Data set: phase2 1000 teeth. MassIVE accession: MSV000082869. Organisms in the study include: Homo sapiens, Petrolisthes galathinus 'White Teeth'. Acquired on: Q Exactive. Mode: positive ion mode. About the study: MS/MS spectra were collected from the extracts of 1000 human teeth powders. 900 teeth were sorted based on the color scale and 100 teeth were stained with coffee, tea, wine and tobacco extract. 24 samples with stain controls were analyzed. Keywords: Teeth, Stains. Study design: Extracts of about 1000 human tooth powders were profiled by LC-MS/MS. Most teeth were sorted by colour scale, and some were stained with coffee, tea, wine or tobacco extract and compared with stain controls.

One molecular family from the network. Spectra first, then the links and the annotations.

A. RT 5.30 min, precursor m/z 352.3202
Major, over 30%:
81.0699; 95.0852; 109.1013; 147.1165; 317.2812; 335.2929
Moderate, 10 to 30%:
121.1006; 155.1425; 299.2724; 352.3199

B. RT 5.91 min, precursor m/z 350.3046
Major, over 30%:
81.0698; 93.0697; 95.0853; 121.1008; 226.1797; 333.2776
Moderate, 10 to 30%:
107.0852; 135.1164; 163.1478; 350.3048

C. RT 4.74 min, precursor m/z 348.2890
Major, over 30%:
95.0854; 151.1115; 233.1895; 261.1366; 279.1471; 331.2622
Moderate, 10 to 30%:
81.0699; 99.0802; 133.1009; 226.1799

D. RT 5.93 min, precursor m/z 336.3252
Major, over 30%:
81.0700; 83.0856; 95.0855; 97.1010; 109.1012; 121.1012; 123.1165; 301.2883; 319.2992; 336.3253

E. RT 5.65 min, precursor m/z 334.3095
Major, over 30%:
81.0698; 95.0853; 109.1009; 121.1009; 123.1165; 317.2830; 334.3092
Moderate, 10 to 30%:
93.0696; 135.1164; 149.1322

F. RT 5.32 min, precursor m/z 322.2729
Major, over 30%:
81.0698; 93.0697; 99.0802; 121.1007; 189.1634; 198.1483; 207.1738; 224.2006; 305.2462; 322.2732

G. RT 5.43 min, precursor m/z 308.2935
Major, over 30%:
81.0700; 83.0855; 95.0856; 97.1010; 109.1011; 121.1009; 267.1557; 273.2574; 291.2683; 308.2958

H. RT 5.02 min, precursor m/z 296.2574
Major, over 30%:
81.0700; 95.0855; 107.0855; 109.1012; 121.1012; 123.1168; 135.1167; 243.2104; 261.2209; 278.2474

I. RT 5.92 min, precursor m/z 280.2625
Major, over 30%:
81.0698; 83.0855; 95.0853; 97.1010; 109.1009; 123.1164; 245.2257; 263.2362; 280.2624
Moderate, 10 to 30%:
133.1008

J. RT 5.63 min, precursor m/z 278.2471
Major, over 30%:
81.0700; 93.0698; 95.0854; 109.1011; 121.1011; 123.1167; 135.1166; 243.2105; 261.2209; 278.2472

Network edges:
I to D: +56.0627, +C4H8
E to D: +2.0157, +H2
G to D: +28.0316, +C2H4
J to E: +56.0624, +C4H8
E to B: +15.9951, +O
E to A: +18.0107, +H2O
E to C: +13.9795, +O -H2
J to H: +18.0103, +H2O
J to F: +44.0258, +C2H4O

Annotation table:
D: Likely formula C22H41NO ([M+H]+, ion C22H42NO+).
I: Composition C18H34NO+; not identified further.
E: Composition C22H40NO+; not identified further.
G: Composition C20H38NO+; not identified further.
J: Composition C18H32NO+; not identified further.
B: Composition C22H40NO2+; not identified further.
A: Composition C22H42NO2+; not identified further.
C: Precursor ion composition C22H38NO2+; no structure assigned.
H: Composition C18H34NO2+; not identified further.
F: Composition C20H36NO2+; not identified further.
